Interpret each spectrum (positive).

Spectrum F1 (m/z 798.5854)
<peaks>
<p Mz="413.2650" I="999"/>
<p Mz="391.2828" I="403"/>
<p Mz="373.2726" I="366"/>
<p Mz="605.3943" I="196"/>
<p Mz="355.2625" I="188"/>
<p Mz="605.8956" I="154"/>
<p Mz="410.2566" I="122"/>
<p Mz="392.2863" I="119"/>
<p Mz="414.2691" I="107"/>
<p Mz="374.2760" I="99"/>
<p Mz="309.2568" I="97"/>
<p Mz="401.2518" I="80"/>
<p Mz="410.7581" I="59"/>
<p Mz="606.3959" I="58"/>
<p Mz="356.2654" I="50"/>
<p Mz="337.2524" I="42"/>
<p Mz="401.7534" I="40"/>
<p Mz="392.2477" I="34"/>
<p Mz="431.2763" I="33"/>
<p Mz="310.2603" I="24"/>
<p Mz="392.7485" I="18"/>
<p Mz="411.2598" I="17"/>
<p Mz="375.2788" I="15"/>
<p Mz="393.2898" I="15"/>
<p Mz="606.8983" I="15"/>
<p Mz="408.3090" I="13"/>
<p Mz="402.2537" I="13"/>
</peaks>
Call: Ion formula C48H80NO8+; adduct and structure open. Another ion of the same compound would help confirm this. RT 6.1 min.
Annotated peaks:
- 413.2650 C26H37O4+
- 401.2518 C21H37O7+
- 391.2828 C24H39O4+
- 373.2726 C24H37O3+
- 355.2625 C24H35O2+
- 337.2524 C24H33O+
- 309.2568 C23H33+

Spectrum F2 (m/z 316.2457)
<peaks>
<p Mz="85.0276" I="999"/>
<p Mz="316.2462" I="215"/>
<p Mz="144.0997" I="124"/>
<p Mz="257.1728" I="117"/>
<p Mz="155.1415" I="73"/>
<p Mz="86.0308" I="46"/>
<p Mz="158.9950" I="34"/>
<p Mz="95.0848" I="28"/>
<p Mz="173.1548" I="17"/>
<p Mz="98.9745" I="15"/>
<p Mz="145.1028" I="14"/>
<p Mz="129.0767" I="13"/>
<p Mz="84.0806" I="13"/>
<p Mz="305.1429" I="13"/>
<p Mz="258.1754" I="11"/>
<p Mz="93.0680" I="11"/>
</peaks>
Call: Level 3: CAR 10:0 | C17H33NO4 | [M+H]+. RT 5.3 min.
Annotated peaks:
- 316.2462 C17H34NO4+ precursor
- 257.1728 C14H25O4+
- 155.1415 C10H19O+
- 144.0997 C7H14NO2+
- 85.0276 C4H5O2+

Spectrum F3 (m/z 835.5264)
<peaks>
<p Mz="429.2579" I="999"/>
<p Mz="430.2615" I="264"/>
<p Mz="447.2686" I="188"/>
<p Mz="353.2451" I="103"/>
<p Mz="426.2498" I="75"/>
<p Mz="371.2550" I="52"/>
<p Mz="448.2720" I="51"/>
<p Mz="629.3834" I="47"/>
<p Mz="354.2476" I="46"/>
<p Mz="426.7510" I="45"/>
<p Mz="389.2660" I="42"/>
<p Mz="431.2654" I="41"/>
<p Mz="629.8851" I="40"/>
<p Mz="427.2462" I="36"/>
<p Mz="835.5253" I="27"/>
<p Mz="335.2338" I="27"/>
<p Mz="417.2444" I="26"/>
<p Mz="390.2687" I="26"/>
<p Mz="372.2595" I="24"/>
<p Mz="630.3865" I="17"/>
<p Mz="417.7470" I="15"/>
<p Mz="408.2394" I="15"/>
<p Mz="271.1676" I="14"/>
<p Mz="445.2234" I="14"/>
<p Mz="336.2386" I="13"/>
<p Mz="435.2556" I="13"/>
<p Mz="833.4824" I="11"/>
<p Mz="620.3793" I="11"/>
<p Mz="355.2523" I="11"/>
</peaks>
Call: Ion formula C48H76NaO10+; adduct and structure open. Class: Steroids and steroid derivatives. RT 5.3 min.
Annotated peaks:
- 835.5253 C48H76NaO10+ precursor
- 629.3834 C38H54NaO6+

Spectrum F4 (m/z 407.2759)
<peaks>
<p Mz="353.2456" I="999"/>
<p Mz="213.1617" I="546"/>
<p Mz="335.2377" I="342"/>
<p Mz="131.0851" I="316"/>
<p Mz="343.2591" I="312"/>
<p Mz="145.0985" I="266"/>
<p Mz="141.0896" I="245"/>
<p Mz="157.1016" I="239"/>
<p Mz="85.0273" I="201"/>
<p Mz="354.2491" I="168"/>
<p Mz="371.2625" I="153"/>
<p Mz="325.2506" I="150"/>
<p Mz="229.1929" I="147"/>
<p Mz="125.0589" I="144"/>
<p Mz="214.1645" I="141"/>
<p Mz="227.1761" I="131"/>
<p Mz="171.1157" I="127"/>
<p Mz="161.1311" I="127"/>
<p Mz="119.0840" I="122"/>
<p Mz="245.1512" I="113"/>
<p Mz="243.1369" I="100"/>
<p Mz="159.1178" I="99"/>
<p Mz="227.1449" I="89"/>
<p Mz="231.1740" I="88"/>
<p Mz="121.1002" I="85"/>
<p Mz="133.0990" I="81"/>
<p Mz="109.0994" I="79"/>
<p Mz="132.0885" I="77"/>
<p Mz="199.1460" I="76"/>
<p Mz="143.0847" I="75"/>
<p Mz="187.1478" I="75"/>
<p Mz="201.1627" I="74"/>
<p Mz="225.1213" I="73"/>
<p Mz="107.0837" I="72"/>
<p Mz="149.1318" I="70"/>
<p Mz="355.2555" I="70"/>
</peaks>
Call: C24H39O5+; most likely C24H38O5 as [M+H]+. No structure assigned. Class: Steroids and steroid derivatives. RT 5.5 min.
Annotated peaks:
- 353.2456 C24H33O2+
- 343.2591 C23H35O2+
- 335.2377 C24H31O+
- 325.2506 C23H33O+
- 245.1512 C16H21O2+
- 231.1740 C16H23O+
- 229.1929 C17H25+
- 227.1761 C17H23+
- 213.1617 C16H21+
- 201.1627 C15H21+
- 199.1460 C15H19+
- 187.1478 C14H19+
- 171.1157 C13H15+
- 161.1311 C12H17+
- 159.1178 C12H15+
- 157.1016 C12H13+
- 149.1318 C11H17+
- 143.0847 C11H11+
- 141.0896 C8H13O2+
- 133.0990 C10H13+
- 131.0851 C10H11+
- 125.0589 C7H9O2+
- 121.1002 C9H13+
- 119.0840 C9H11+
- 109.0994 C8H13+
- 107.0837 C8H11+
- 85.0273 C4H5O2+
Candidates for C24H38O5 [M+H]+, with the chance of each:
- CC(CCC(=O)O)C1CCC2C3C(=CC(O)C12C)C1(C)CCC(O)CC1CC3O (0.10)
- 3alpha,12beta-Dihydroxy-11-oxo-5beta-cholan-24-oic Acid, CC(CCC(=O)O)C1CCC2C3CCC4CC(O)CCC4(C)C3C(=O)C(O)C12C (0.06)
- CC(CCC(=O)O)C1CCC2C3C(O)CC4CC(O)CCC4(C)C3C(=O)CC12C (0.03)
- other (0.81)

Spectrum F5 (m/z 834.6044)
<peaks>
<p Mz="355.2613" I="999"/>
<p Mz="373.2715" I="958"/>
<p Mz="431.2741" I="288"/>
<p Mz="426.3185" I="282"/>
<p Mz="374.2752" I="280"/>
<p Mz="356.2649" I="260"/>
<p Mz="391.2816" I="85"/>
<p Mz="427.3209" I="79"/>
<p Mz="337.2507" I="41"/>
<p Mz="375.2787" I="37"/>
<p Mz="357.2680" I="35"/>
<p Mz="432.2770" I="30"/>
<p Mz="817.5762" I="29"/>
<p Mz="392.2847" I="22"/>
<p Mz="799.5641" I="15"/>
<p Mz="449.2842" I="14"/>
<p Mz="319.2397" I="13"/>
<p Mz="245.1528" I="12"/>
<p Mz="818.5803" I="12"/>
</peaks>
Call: Ion formula C48H84NO10+; adduct and structure open. Class: Steroids and steroid derivatives. RT 5.6 min.
Annotated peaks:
- 391.2816 C24H39O4+
- 373.2715 C24H37O3+
- 355.2613 C24H35O2+
- 337.2507 C24H33O+

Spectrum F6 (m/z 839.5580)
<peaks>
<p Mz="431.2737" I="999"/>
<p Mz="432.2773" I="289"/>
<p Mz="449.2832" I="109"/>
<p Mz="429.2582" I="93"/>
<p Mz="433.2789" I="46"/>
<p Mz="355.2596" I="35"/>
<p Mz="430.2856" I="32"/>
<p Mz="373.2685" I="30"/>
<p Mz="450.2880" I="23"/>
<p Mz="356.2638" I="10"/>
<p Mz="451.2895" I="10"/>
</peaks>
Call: Ion formula C48H80NaO10+; adduct and structure open. Class: Steroids and steroid derivatives. RT 5.2 min.

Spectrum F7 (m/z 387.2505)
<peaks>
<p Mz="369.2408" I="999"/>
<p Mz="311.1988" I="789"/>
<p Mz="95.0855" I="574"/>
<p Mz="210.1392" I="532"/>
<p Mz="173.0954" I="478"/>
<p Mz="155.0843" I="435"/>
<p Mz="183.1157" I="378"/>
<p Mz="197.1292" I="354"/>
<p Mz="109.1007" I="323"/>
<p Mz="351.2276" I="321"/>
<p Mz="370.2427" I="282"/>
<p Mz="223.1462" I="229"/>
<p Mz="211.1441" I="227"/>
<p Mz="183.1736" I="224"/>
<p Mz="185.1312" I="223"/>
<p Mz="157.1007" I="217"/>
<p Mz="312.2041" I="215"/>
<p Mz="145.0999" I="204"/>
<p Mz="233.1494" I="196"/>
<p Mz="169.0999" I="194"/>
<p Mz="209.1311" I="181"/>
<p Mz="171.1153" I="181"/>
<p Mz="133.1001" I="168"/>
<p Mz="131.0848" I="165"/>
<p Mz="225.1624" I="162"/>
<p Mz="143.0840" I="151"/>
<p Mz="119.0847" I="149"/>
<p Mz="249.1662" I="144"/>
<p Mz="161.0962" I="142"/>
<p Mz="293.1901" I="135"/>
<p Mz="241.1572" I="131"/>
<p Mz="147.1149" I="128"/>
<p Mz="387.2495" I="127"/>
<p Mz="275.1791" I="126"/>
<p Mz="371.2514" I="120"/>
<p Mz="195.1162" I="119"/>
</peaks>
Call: Ion formula C24H35O4+; adduct and structure open. RT 5.7 min.
Annotated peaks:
- 387.2495 C24H35O4+ precursor
- 369.2408 C24H33O3+
- 351.2276 C24H31O2+
- 311.1988 C21H27O2+
- 293.1901 C21H25O+
- 275.1791 C21H23+
- 241.1572 C17H21O+
- 225.1624 C17H21+
- 223.1462 C17H19+
- 209.1311 C16H17+
- 195.1162 C15H15+
- 185.1312 C14H17+
- 183.1736 C12H23O+
- 183.1157 C14H15+
- 173.0954 C12H13O+
- 171.1153 C13H15+
- 169.0999 C13H13+
- 161.0962 C11H13O+
- 157.1007 C12H13+
- 155.0843 C12H11+
- 147.1149 C11H15+
- 145.0999 C11H13+
- 143.0840 C11H11+
- 133.1001 C10H13+
- 131.0848 C10H11+
- 119.0847 C9H11+
- 109.1007 C8H13+
- 95.0855 C7H11+

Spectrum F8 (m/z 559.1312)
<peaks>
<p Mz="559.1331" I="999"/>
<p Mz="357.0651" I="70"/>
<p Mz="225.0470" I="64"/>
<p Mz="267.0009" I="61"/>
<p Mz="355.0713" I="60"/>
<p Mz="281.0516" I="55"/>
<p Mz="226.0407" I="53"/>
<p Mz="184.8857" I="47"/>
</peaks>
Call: No confident match or formula. RT 8.7 min.

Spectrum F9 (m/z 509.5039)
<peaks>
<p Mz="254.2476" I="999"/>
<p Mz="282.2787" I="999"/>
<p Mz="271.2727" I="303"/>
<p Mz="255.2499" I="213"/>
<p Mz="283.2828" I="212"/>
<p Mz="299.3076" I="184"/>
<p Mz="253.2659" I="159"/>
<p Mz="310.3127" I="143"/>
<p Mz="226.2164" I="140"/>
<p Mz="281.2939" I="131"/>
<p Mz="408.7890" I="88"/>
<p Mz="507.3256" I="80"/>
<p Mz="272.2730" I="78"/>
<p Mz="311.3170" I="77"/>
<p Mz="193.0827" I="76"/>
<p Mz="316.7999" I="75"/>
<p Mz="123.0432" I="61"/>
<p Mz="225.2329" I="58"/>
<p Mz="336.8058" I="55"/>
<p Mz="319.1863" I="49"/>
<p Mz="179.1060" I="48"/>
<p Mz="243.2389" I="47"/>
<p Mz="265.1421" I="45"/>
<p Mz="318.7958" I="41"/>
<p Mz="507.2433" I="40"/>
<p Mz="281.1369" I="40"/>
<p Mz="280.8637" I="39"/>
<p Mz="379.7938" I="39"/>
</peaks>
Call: C32H65N2O2+; most likely C32H64N2O2 as [M+H]+. No structure assigned. Class: Fatty Acyls. RT 10.9 min.
Annotated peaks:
- 310.3127 C20H40NO+
- 299.3076 C18H39N2O+
- 282.2787 C18H36NO+
- 281.2939 C18H37N2+
- 271.2727 C16H35N2O+
- 254.2476 C16H32NO+
- 226.2164 C14H28NO+
- 225.2329 C14H29N2+
- 179.1060 C11H15O2+
- 123.0432 C7H7O2+
Candidates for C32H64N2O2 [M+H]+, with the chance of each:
- N-[2-(tetradecanoylamino)ethyl]hexadecanamide, CCCCCCCCCCCCCCCC(=O)NCCNC(=O)CCCCCCCCCCCCC (0.50)
- other (0.50)

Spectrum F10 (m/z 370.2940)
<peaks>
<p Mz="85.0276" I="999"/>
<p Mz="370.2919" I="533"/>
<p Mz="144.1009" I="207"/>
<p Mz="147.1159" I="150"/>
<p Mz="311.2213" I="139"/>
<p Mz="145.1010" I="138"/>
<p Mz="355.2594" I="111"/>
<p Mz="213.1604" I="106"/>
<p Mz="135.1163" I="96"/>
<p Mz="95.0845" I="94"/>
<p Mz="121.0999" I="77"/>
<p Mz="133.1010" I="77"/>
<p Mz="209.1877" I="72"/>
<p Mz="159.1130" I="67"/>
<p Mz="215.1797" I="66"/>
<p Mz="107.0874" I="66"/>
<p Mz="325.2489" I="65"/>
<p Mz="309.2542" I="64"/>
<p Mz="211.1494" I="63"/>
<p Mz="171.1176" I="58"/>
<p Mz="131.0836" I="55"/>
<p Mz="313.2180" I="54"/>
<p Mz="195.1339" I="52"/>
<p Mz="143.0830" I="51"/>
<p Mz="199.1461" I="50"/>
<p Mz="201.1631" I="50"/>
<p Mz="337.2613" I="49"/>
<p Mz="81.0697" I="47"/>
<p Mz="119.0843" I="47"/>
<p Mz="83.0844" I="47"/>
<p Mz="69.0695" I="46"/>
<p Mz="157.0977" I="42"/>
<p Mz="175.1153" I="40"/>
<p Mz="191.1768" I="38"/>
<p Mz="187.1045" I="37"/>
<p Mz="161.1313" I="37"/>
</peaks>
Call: Fragments are those of a acylcarnitine. Mass fits CAR 14:1, C21H39NO4, as [M+H]+. RT 6.1 min.
Annotated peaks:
- 370.2919 C21H40NO4+ precursor
- 311.2213 C18H31O4+
- 209.1877 C14H25O+
- 201.1631 C15H21+
- 199.1461 C15H19+
- 171.1176 C13H15+
- 147.1159 C11H15+
- 145.1010 C11H13+
- 144.1009 C7H14NO2+
- 143.0830 C11H11+
- 135.1163 C10H15+
- 133.1010 C10H13+
- 131.0836 C10H11+
- 121.0999 C9H13+
- 119.0843 C9H11+
- 95.0845 C7H11+
- 85.0276 C4H5O2+
- 83.0844 C6H11+
- 81.0697 C6H9+
- 69.0695 C5H9+

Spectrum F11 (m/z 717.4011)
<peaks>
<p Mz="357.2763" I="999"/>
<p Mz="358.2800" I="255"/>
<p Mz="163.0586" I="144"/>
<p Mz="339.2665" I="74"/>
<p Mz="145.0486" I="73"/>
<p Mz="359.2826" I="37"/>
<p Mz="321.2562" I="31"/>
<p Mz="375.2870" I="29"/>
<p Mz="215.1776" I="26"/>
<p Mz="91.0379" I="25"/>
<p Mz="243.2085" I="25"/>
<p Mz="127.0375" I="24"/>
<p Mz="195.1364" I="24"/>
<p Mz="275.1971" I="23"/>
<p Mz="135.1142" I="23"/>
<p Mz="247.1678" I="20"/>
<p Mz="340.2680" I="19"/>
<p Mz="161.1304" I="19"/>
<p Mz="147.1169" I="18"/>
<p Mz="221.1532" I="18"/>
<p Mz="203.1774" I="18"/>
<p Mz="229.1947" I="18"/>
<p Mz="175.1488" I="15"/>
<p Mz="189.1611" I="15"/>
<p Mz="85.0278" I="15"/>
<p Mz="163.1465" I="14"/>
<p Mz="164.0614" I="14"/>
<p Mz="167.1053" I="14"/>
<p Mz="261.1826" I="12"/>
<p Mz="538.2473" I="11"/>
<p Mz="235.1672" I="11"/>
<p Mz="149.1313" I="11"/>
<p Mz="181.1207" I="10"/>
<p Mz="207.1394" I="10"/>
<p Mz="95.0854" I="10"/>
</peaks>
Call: Ion formula C36H61O14+; adduct and structure open. Class: Steroids and steroid derivatives. RT 5.5 min.
Annotated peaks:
- 357.2763 C24H37O2+
- 339.2665 C24H35O+
- 163.0586 C6H11O5+
- 145.0486 C6H9O4+

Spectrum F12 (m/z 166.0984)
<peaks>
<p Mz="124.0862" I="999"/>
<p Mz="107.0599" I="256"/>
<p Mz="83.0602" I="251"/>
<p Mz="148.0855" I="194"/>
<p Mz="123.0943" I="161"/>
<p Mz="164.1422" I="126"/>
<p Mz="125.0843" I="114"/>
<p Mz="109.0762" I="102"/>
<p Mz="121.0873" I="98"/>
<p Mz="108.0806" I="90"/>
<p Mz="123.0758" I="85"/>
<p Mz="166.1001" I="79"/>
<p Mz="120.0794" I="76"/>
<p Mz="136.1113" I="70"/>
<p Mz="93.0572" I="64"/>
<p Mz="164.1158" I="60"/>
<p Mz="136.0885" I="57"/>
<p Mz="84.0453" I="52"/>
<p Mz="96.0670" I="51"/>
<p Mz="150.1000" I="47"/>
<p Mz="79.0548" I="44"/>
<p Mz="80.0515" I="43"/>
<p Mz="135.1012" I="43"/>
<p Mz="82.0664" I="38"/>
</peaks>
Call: C8H12N3O+; most likely C8H11N3O as [M+H]+. No structure assigned. RT 12.2 min.
Annotated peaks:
- 148.0855 C8H10N3+
- 124.0862 C6H10N3+
- 109.0762 C6H9N2+
- 108.0806 C7H10N+
- 107.0599 C6H7N2+
- 84.0453 C4H6NO+
- 83.0602 C4H7N2+
- 79.0548 C6H7+

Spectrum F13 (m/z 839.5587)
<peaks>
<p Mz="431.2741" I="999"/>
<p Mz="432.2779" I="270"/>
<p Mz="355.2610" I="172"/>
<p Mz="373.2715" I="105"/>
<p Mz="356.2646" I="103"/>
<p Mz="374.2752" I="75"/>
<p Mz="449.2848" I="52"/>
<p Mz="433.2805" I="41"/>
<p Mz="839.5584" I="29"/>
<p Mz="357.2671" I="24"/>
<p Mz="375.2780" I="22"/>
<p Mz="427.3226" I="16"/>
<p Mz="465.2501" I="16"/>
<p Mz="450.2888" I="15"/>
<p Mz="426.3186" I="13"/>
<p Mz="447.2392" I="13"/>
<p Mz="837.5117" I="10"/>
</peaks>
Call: Ion formula C48H80NaO10+; adduct and structure open. RT 5.6 min.

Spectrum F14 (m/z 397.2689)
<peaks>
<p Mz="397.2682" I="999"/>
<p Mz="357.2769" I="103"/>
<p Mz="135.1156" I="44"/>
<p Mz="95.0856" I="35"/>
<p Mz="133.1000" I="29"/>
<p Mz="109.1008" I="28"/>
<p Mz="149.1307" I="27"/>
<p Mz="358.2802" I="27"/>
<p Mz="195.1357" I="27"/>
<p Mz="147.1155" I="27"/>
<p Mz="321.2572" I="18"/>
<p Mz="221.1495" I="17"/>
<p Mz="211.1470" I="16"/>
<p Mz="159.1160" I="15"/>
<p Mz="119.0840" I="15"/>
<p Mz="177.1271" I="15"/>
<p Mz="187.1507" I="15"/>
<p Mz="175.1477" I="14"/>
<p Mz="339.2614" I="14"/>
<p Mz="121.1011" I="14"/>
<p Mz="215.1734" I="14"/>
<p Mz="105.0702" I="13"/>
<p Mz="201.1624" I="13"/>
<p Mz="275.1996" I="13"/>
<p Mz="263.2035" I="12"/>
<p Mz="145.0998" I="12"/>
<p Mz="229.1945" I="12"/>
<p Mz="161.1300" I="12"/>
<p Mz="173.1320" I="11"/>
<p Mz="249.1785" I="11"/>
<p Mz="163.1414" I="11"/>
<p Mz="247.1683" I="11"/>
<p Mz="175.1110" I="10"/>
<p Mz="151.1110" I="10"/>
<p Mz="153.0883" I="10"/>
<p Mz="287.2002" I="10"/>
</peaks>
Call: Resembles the [M+Na]+ spectrum of Hyodeoxycholic acid (CC(CCC(=O)O)C1CCC2C3CC(O)C4CC(O)CCC4(C)C3CCC12C, m/z 415.2819); the precursor differs by -H2O. Ion formula C24H38NaO3+. The link is tentative. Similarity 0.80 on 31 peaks. RT 5.7 min.
Annotated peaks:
- 397.2682 C24H38NaO3+ precursor
- 339.2614 C22H36NaO+
- 229.1945 C17H25+
- 221.1495 C12H22NaO2+
- 177.1271 C12H17O+
- 175.1477 C13H19+
- 175.1110 C12H15O+
- 173.1320 C13H17+
- 159.1160 C12H15+
- 151.1110 C10H15O+
- 121.1011 C9H13+
- 109.1008 C8H13+
- 105.0702 C8H9+
- 95.0856 C7H11+

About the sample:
Organism: Acinonyx jubatus
Mass spectrometer: maXis
Study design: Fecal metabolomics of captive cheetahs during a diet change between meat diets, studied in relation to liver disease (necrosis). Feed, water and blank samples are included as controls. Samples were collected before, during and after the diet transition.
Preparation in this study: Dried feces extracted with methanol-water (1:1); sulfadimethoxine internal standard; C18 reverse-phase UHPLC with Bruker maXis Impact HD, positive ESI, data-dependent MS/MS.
Material: feces
Health: unhealthy
Method: C18 positive ESI maXis
Treatment: original diet (Special Beef)
Dataset: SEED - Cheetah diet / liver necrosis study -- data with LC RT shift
